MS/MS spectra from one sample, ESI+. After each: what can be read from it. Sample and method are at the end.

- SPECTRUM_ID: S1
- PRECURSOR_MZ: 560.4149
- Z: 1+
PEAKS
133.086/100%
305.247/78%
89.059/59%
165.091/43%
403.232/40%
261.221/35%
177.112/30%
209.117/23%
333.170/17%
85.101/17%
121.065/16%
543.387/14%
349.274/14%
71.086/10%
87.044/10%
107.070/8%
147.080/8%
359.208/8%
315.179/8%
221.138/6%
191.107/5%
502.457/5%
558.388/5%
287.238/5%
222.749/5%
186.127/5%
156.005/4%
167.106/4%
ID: Likely formula C30H54O8 ([M+NH4]+, ion C30H58NO8+). Eluted at 9.4 min.
Peak formulas, by exact mass: m/z 71.086 C5H11+ | m/z 85.101 C6H13+ | m/z 87.044 C4H7O2+ | m/z 107.070 C4H11O3+ | m/z 121.065 C8H9O+ | m/z 147.080 C10H11O+ | m/z 165.091 C10H13O2+ | m/z 167.106 C10H15O2+ | m/z 186.127 C13H16N+ | m/z 191.107 C12H15O2+ | m/z 209.117 C12H17O3+ | m/z 261.221 C18H29O+ | m/z 287.238 C20H31O+ | m/z 305.247 C20H33O2+ | m/z 315.179 C16H27O6+ | m/z 359.208 C18H31O7+ | m/z 403.232 C20H35O8+ | m/z 543.387 C30H55O8+

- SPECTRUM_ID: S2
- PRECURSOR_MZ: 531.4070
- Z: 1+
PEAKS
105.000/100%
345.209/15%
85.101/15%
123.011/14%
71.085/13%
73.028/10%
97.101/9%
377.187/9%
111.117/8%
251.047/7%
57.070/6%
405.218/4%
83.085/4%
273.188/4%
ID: Likely formula C30H58O5S ([M+H]+, ion C30H59O5S+). Eluted at 11.5 min.
Peak formulas, by exact mass: m/z 57.070 C4H9+ | m/z 71.085 C5H11+ | m/z 73.028 C3H5O2+ | m/z 83.085 C6H11+ | m/z 85.101 C6H13+ | m/z 97.101 C7H13+ | m/z 105.000 C3H5O2S+ | m/z 111.117 C8H15+ | m/z 123.011 C3H7O3S+ | m/z 273.188 C15H29O2S+ | m/z 345.209 C18H33O4S+
Structure candidates for C30H58O5S [M+H]+, most likely first: Didodecyl 3,3'-sulphinylbispropionate, CCCCCCCCCCCCOC(=O)CC[S+]([O-])CCC(=O)OCCCCCCCCCCCC (44%) | CCCCCCCCCCCCOC(=O)CCSCCC(=O)OCCCCCCC(O)CCCCC (4%) | CCCCCCCCCCCCOC(=O)CCSCC(O)C(=O)OCCCCCCCCCCCC (3%) | CCCCCCCCCCCCOC(=O)CCSCCC(=O)OCCCCCCCCCCCCO (in silico) (3%) | none of these (46%)

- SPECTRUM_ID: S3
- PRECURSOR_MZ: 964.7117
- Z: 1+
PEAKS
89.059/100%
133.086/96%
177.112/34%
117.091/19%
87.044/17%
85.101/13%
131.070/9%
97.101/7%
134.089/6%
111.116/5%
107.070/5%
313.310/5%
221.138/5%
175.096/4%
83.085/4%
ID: Likely formula C48H98O17 ([M+NH4]+, ion C48H102NO17+). Eluted at 10.1 min.
Peak formulas, by exact mass: m/z 83.085 C6H11+ | m/z 85.101 C6H13+ | m/z 87.044 C4H7O2+ | m/z 89.059 C4H9O2+ | m/z 97.101 C7H13+ | m/z 107.070 C4H11O3+ | m/z 111.116 C8H15+ | m/z 117.091 C6H13O2+ | m/z 131.070 C6H11O3+ | m/z 175.096 C8H15O4+ | m/z 177.112 C8H17O4+ | m/z 221.138 C10H21O5+ | m/z 313.310 C20H41O2+
Structure candidates for C48H98O17 [M+NH4]+, most likely first: CCCCCCCCCCCCCCCCOCCOCCOCCOCCOCCOCCOCCOCCOCCOCCOCCOCCOCCOCCOCCOCCO (30%) | none of these (70%)

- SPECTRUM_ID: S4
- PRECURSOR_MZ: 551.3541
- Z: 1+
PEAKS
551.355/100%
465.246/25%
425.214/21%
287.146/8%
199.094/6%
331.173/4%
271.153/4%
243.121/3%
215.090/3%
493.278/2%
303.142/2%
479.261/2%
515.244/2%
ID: Likely formula C29H52O8 ([M+Na]+, ion C29H52NaO8+). Class: Benzene and substituted derivatives. Eluted at 11.0 min.
Peak formulas, by exact mass: m/z 199.094 C8H16NaO4+ | m/z 215.090 C10H15O5+ | m/z 243.121 C10H20NaO5+ | m/z 271.153 C14H23O5+ | m/z 287.146 C12H24NaO6+ | m/z 425.214 C20H34NaO8+ | m/z 465.246 C23H38NaO8+ | m/z 479.261 C24H40NaO8+ | m/z 493.278 C25H42NaO8+ | m/z 551.355 C29H52NaO8+ (precursor)
Structure candidates for C29H52O8 [M+Na]+, most likely first: CCCCCCC(C)(C)c1ccc(OCCOCCOCCOCCOCCOCCOCCO)cc1 (30%) | CCC(C)(C)CC(C)(C)c1ccc(OCCOCCOCCOCCOCCOCCOCCO)cc1 (in silico) (6%) | none of these (64%)

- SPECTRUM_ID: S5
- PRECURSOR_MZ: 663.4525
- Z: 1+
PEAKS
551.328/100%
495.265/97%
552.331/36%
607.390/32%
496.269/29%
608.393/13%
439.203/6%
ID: Tris(2,4-di-tert-butylphenyl)phosphate, C42H63O4P, [M+H]+, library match (level 2). SMILES CC(C)(C)c1ccc(OP(=O)(Oc2ccc(C(C)(C)C)cc2C(C)(C)C)Oc2ccc(C(C)(C)C)cc2C(C)(C)C)c(C(C)(C)C)c1. Eluted at 10.5 min.
Peak formulas, by exact mass: m/z 439.203 C26H32O4P+ | m/z 495.265 C30H40O4P+ | m/z 551.328 C34H48O4P+ | m/z 607.390 C38H56O4P+

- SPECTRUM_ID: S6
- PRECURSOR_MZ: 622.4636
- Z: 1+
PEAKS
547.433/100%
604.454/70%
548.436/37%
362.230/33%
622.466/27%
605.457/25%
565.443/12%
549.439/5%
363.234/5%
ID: Likely formula C34H65NO7 ([M+Na]+, ion C34H65NNaO7+). Another ion of the same compound would help confirm this. Eluted at 11.1 min.
Peak formulas, by exact mass: m/z 362.230 C19H33NNaO4+ | m/z 547.433 C32H60NaO5+ | m/z 604.454 C34H63NNaO6+ | m/z 622.466 C34H65NNaO7+ (precursor)

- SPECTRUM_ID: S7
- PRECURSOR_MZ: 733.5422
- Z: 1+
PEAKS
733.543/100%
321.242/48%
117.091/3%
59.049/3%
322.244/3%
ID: Likely formula C38H78O11 ([M+Na]+, ion C38H78NaO11+). Class: Organooxygen compounds. Another ion of the same compound would help confirm this. Eluted at 10.8 min.
Peak formulas, by exact mass: m/z 59.049 C3H7O+ | m/z 117.091 C6H13O2+ | m/z 321.242 C20H33O3+ | m/z 733.543 C38H78NaO11+ (precursor)

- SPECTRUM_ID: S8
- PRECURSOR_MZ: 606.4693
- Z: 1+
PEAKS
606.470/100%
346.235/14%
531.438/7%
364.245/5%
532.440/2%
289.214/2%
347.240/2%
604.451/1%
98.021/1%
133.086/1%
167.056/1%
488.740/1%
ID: Likely formula C34H65NO6 ([M+Na]+, ion C34H65NNaO6+). Another ion of the same compound would help confirm this. Eluted at 11.4 min.
Peak formulas, by exact mass: m/z 98.021 C2H5NNaO2+ | m/z 167.056 C5H11O6+ | m/z 289.214 C17H30NaO2+ | m/z 346.235 C19H33NNaO3+ | m/z 364.245 C19H35NNaO4+ | m/z 531.438 C32H60NaO4+ | m/z 606.470 C34H65NNaO6+ (precursor)

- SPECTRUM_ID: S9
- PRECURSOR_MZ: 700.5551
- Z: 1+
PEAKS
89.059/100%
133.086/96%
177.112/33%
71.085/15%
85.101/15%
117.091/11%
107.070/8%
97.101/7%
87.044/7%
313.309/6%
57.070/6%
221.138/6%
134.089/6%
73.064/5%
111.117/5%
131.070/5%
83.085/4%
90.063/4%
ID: Likely formula C36H74O11 ([M+NH4]+, ion C36H78NO11+). Eluted at 10.2 min.
Peak formulas, by exact mass: m/z 57.070 C4H9+ | m/z 71.085 C5H11+ | m/z 73.064 C4H9O+ | m/z 83.085 C6H11+ | m/z 85.101 C6H13+ | m/z 87.044 C4H7O2+ | m/z 89.059 C4H9O2+ | m/z 97.101 C7H13+ | m/z 107.070 C4H11O3+ | m/z 111.117 C8H15+ | m/z 117.091 C6H13O2+ | m/z 131.070 C6H11O3+ | m/z 177.112 C8H17O4+ | m/z 221.138 C10H21O5+ | m/z 313.309 C20H41O2+
Structure candidates for C36H74O11 [M+NH4]+, most likely first: CCCCCCCCCCCCCCCCOCCOCCOCCOCCOCCOCCOCCOCCOCCOCCO (50%) | none of these (50%)

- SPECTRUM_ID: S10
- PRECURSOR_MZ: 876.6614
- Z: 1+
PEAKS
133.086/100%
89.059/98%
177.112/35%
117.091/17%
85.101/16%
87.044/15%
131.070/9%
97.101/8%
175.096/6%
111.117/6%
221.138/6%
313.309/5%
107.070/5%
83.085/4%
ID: Likely formula C44H90O15 ([M+NH4]+, ion C44H94NO15+). Eluted at 10.2 min.
Peak formulas, by exact mass: m/z 83.085 C6H11+ | m/z 85.101 C6H13+ | m/z 87.044 C4H7O2+ | m/z 89.059 C4H9O2+ | m/z 97.101 C7H13+ | m/z 107.070 C4H11O3+ | m/z 111.117 C8H15+ | m/z 117.091 C6H13O2+ | m/z 131.070 C6H11O3+ | m/z 175.096 C8H15O4+ | m/z 177.112 C8H17O4+ | m/z 221.138 C10H21O5+ | m/z 313.309 C20H41O2+
Structure candidates for C44H90O15 [M+NH4]+, most likely first: CCCCCCCCCCCCCCCCOCCOCCOCCOCCOCCOCCOCCOCCOCCOCCOCCOCCOCCOCCO (43%) | none of these (57%)

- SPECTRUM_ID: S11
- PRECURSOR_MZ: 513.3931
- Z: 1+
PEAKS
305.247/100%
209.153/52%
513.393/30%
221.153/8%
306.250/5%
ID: Level 4: C33H52O4 | [M+H]+. Eluted at 11.4 min.
Peak formulas, by exact mass: m/z 209.153 C13H21O2+ | m/z 221.153 C14H21O2+ | m/z 305.247 C20H33O2+ | m/z 513.393 C33H53O4+ (precursor)

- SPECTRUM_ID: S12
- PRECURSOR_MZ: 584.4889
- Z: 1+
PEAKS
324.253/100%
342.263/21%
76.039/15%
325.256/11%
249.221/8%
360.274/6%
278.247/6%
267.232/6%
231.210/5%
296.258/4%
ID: Likely formula C34H65NO6 ([M+H]+, ion C34H66NO6+). Class: Carboxylic acids and derivatives. Eluted at 11.3 min.
Peak formulas, by exact mass: m/z 76.039 C2H6NO2+ | m/z 231.210 C17H27+ | m/z 249.221 C17H29O+ | m/z 267.232 C17H31O2+ | m/z 278.247 C18H32NO+ | m/z 296.258 C18H34NO2+ | m/z 324.253 C19H34NO3+ | m/z 342.263 C19H36NO4+ | m/z 360.274 C19H38NO5+

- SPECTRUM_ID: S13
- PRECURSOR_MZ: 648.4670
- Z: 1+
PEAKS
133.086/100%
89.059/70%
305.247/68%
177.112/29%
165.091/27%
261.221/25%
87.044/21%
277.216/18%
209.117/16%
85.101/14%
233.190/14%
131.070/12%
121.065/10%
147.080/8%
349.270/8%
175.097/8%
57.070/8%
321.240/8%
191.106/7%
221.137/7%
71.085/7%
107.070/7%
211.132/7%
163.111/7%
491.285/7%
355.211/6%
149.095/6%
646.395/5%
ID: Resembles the [M+NH4]+ spectrum of Nonoxynol-9 (CCCCCCCCCc1ccc(OCCOCCOCCOCCOCCOCCOCCOCCOCCO)cc1, m/z 634.4525); the precursor differs by +CH2. Ion C34H66NO10+, neutral C34H62O10. Likely change: one more CH2 (methylated form or homolog). The scaffold is a hypothesis. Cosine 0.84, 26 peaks. Eluted at 9.4 min.
Peak formulas, by exact mass: m/z 57.070 C4H9+ | m/z 71.085 C5H11+ | m/z 85.101 C6H13+ | m/z 87.044 C4H7O2+ | m/z 107.070 C4H11O3+ | m/z 121.065 C8H9O+ | m/z 131.070 C6H11O3+ | m/z 147.080 C10H11O+ | m/z 149.095 C10H13O+ | m/z 163.111 C11H15O+ | m/z 165.091 C10H13O2+ | m/z 175.097 C8H15O4+ | m/z 191.106 C12H15O2+ | m/z 209.117 C12H17O3+ | m/z 211.132 C12H19O3+ | m/z 261.221 C18H29O+ | m/z 305.247 C20H33O2+ | m/z 491.285 C24H43O10+

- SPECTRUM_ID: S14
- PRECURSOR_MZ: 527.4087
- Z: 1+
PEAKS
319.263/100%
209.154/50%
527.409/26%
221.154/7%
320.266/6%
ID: Ion formula probably C34H55O4+. Eluted at 11.8 min.
Peak formulas, by exact mass: m/z 209.154 C13H21O2+ | m/z 221.154 C14H21O2+ | m/z 319.263 C21H35O2+ | m/z 527.409 C34H55O4+ (precursor)

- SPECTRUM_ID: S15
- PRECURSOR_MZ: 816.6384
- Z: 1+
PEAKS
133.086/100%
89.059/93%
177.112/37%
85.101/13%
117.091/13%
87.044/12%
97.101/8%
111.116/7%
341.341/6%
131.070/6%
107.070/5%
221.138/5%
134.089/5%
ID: Likely formula C42H86O13 ([M+NH4]+, ion C42H90NO13+). Eluted at 10.8 min.
Peak formulas, by exact mass: m/z 85.101 C6H13+ | m/z 87.044 C4H7O2+ | m/z 89.059 C4H9O2+ | m/z 97.101 C7H13+ | m/z 107.070 C4H11O3+ | m/z 111.116 C8H15+ | m/z 117.091 C6H13O2+ | m/z 131.070 C6H11O3+ | m/z 177.112 C8H17O4+ | m/z 221.138 C10H21O5+ | m/z 341.341 C22H45O2+
Structure candidates for C42H86O13 [M+NH4]+, most likely first: CCCCCCCCCCCCCCCCCCOCCOCCOCCOCCOCCOCCOCCOCCOCCOCCOCCOCCO (30%) | none of these (70%)

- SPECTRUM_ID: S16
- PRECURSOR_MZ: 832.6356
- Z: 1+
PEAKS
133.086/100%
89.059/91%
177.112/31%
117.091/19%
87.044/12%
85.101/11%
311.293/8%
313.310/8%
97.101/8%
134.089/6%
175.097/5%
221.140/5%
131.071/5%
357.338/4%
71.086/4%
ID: Likely formula C42H86O14 ([M+NH4]+, ion C42H90NO14+). Class: Organooxygen compounds. Eluted at 10.2 min.
Peak formulas, by exact mass: m/z 71.086 C5H11+ | m/z 85.101 C6H13+ | m/z 87.044 C4H7O2+ | m/z 89.059 C4H9O2+ | m/z 97.101 C7H13+ | m/z 117.091 C6H13O2+ | m/z 131.071 C6H11O3+ | m/z 175.097 C8H15O4+ | m/z 177.112 C8H17O4+ | m/z 311.293 C20H39O2+ | m/z 313.310 C20H41O2+
Structure candidates for C42H86O14 [M+NH4]+, most likely first: CCCCCCCCCCCCCCCCOCCOCCOCCOCCOCCOCCOCCOCCOCCOCCOCCOCCOCCO (30%) | none of these (70%)

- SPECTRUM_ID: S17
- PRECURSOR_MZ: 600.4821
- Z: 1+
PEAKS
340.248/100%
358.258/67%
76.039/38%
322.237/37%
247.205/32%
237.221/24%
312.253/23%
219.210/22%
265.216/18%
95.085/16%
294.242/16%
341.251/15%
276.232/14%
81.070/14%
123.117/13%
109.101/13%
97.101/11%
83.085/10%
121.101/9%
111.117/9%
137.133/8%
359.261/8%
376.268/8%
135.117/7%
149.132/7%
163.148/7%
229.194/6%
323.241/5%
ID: Likely formula C34H65NO7 ([M+H]+, ion C34H66NO7+). Eluted at 11.1 min.
Peak formulas, by exact mass: m/z 76.039 C2H6NO2+ | m/z 81.070 C6H9+ | m/z 83.085 C6H11+ | m/z 95.085 C7H11+ | m/z 97.101 C7H13+ | m/z 109.101 C8H13+ | m/z 111.117 C8H15+ | m/z 121.101 C9H13+ | m/z 123.117 C9H15+ | m/z 135.117 C10H15+ | m/z 137.133 C10H17+ | m/z 149.132 C11H17+ | m/z 163.148 C12H19+ | m/z 219.210 C16H27+ | m/z 229.194 C17H25+ | m/z 237.221 C16H29O+ | m/z 247.205 C17H27O+ | m/z 265.216 C17H29O2+ | m/z 276.232 C18H30NO+ | m/z 294.242 C18H32NO2+ | m/z 312.253 C18H34NO3+ | m/z 322.237 C19H32NO3+ | m/z 340.248 C19H34NO4+ | m/z 358.258 C19H36NO5+ | m/z 376.268 C19H38NO6+

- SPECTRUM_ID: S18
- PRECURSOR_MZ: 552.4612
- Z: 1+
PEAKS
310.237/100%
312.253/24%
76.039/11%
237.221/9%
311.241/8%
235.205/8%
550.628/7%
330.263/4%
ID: Likely formula C33H61NO5 ([M+H]+, ion C33H62NO5+). Eluted at 11.7 min.
Peak formulas, by exact mass: m/z 76.039 C2H6NO2+ | m/z 235.205 C16H27O+ | m/z 237.221 C16H29O+ | m/z 310.237 C18H32NO3+ | m/z 312.253 C18H34NO3+ | m/z 330.263 C18H36NO4+
Structure candidates for C33H61NO5 [M+H]+, most likely first: CC(C)CCCCCCCC=CCCC(=O)OC(CCCCCCCCCCC(C)C)CC(=O)NCC(=O)O (18%) | 2-[8-[(Z)-pentadec-9-enoyl]oxyhexadecanoylamino]acetic acid, CCCCCC=CCCCCCCCC(=O)OC(CCCCCCCC)CCCCCCC(=O)NCC(=O)O (14%) | none of these (68%)

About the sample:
Sample origin: Ostreopsis
Mass spectrometer: LTQ Orbitrap Elite
Material: culture supernatant
Method: HCD 25 fragmentation
Extract: PPL solid phase extraction at pH 8
Data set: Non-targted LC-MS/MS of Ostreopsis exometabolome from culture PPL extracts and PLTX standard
Keywords: Ostreopsis, DOM, exometabolome
MassIVE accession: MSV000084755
